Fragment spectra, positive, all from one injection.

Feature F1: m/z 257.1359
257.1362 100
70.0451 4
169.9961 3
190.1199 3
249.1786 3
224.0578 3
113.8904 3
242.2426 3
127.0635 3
Not annotated. RT = 34.3 min

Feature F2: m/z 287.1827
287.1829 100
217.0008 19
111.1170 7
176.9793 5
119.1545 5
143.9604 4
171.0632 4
Not annotated. RT = 34.4 min

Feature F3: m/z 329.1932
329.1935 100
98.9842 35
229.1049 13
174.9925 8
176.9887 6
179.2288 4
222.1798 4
No annotation. RT = 34.4 min

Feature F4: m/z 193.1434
59.0494 100 C3H7O+
117.0910 11 C6H13O2+ (C3H8O2 lost)
128.0997 5
61.9593 5
131.0705 4 C6H11O3+ (C3H10O lost)
138.0303 4
73.9504 4
Ion C9H21O4+, likely [M+H]+ of C9H20O4; structure open. Likely class: Organooxygen compounds. RT = 34.4 min.
Chance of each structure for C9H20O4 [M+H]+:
- 0.22 3-[3-(3-hydroxypropoxy)propoxy]propan-1-ol, OCCCOCCCOCCCO
- 0.09 2-[2-(2-hydroxypropoxy)propoxy]propan-1-ol, CC(O)COC(C)COC(C)CO
- 0.04 CC(CO)OCCCOCCCO (in silico)
- 0.65 something else

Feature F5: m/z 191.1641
59.0494 100 C3H7O+
85.1013 11 C6H13+
57.0702 11 C4H9+
89.0597 10 C4H9O2+
107.0703 8 C4H11O3+ (C6H12 lost)
108.9044 7
101.0220 5
Ion C10H23O3+, likely [M+H]+ of C10H22O3; structure open. RT = 34.4 min

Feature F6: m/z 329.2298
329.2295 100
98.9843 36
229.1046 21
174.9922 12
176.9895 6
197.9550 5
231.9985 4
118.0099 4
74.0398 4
Unassigned. RT = 34.4 min

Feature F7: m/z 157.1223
69.0700 100 C5H9+ (C4H8O2 lost)
139.1118 99 C9H15O+ (H2O lost)
139.0753 57
97.1013 56 C7H13+ (C2H4O2 lost)
121.1014 52 C9H13+ (2 H2O lost)
97.0648 49 C6H9O+ (C3H8O lost)
111.0805 46 C7H11O+ (C2H6O lost)
93.0700 44 C7H9+ (C2H8O2 lost)
111.1168 43 C8H15+ (CH2O2 lost)
81.0699 42 C6H9+ (C3H8O2 lost)
83.0855 35 C6H11+ (C3H6O2 lost)
157.1225 29 C9H17O2+ (precursor)
95.0856 29 C7H11+ (C2H6O2 lost)
55.0546 23 C4H7+
57.0702 13 C4H9+
79.0544 13 C6H7+ (C3H10O2 lost)
83.0489 12 C5H7O+ (C4H10O lost)
80.0188 11
Ion C9H17O2+, likely [M+H]+ of C9H16O2; structure open. Likely class: Lactones. RT = 34.5 min.
Chance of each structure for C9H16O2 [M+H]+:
- 0.03 Hept-trans-2-en-1-yl acetate, CCCCC=CCOC(C)=O
- 0.03 hex-2-en-1-yl propanoate, CCCC=CCOC(=O)CC
- 0.03 Delta-nonalactone, CCCCC1CCCC(=O)O1
- 0.03 Allyl hexanoate, C=CCOC(=O)CCCCC
- 0.88 something else

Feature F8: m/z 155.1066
109.1013 100 C8H13+ (CH2O2 lost)
95.0856 71 C7H11+ (C2H4O2 lost)
137.0962 34 C9H13O+ (H2O lost)
155.1067 30 C9H15O2+ (precursor)
67.0544 30 C5H7+ (C4H8O2 lost)
81.0699 29 C6H9+ (C3H6O2 lost)
119.0856 14 C9H11+ (2 H2O lost)
93.0700 13 C7H9+ (C2H6O2 lost)
85.0649 11 C5H9O+ (C4H6O lost)
137.1326 11
99.0441 10 C5H7O2+ (C4H8 lost)
69.0700 10 C5H9+ (C4H6O2 lost)
109.0649 9 C7H9O+ (C2H6O lost)
127.0752 8 C7H11O2+ (C2H4 lost)
127.1119 8 C8H15O+ (CO lost)
71.0492 7 C4H7O+ (C5H8O lost)
95.0492 7 C6H7O+ (C3H8O lost)
97.0650 6 C6H9O+ (C3H6O lost)
Ion formula C9H15O2+; adduct and structure open. RT = 34.6 min

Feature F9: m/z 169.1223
107.0856 100 C8H11+ (C2H6O2 lost)
123.1169 57 C9H15+ (CH2O2 lost)
151.1121 56 C10H15O+ (H2O lost)
109.1013 53 C8H13+ (C2H4O2 lost)
81.0700 37 C6H9+ (C4H8O2 lost)
169.1224 35 C10H17O2+ (precursor)
109.0649 34 C7H9O+ (C3H8O lost)
95.0856 30 C7H11+ (C3H6O2 lost)
93.0699 27 C7H9+ (C3H8O2 lost)
133.1012 23 C10H13+ (2 H2O lost)
67.0543 17 C5H7+
123.0804 16 C8H11O+ (C2H6O lost)
151.0755 12
105.0700 10 C8H9+ (C2H8O2 lost)
57.0337 9 C3H5O+
111.0805 8 C7H11O+ (C3H6O lost)
137.0600 7
128.9586 7
Ion C10H17O2+, likely [M+H]+ of C10H16O2; structure open. RT = 34.6 min

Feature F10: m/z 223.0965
149.0234 100 C8H5O3+ (C4H10O lost)
177.0548 34 C10H9O3+ (C2H6O lost)
223.0943 9 C12H15O4+ (precursor)
Ion C12H15O4+, likely [M+H]+ of C12H14O4; structure open. RT = 34.6 min.
Chance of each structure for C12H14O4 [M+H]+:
- 0.32 Diethyl phthalate, CCOC(=O)c1ccccc1C(=O)OCC
- 0.68 something else

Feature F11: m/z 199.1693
111.1169 100 C8H15+ (C4H8O2 lost)
69.0700 80 C5H9+
163.1483 19 C12H19+ (2 H2O lost)
83.0855 16 C6H11+
97.1013 14 C7H13+
181.1588 13 C12H21O+ (H2O lost)
199.1690 12 C12H23O2+ (precursor)
123.0803 12
121.1012 10 C9H13+ (C3H10O2 lost)
55.0545 10 C4H7+
181.1226 9
81.0698 8 C6H9+
125.0961 8 C8H13O+ (C4H10O lost)
93.0698 7 C7H9+
153.1275 7 C10H17O+ (C2H6O lost)
139.0755 6
153.9797 6
71.0856 5 C5H11+
Ion formula C12H23O2+; adduct and structure open. RT = 34.6 min

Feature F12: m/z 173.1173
95.0856 100 C7H11+ (C2H6O3 lost)
109.1013 90 C8H13+ (CH2O2 + H2O lost)
67.0544 40 C5H7+
167.9721 35
155.1069 33 C9H15O2+ (H2O lost)
149.9615 32
113.0596 30 C6H9O2+ (C3H8O lost)
155.0703 29
155.9748 24
117.0912 20 C6H13O2+ (C3H4O lost)
144.9827 18
113.0962 18 C7H13O+ (C2H4O2 lost)
95.0492 16 C6H7O+ (C3H10O2 lost)
127.0753 16 C7H11O2+ (C2H6O lost)
71.0491 16 C4H7O+
119.9509 15
137.0961 15 C9H13O+ (2 H2O lost)
159.1016 14 C8H15O3+ (CH2 lost)
Ion formula C9H17O3+; adduct and structure open. RT = 34.6 min

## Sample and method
Source given for the study: environmental samples
Run details: method: laboratory 24; material: marine dissolved organic matter, PPL extract; extract: PPL solid-phase extraction
Study: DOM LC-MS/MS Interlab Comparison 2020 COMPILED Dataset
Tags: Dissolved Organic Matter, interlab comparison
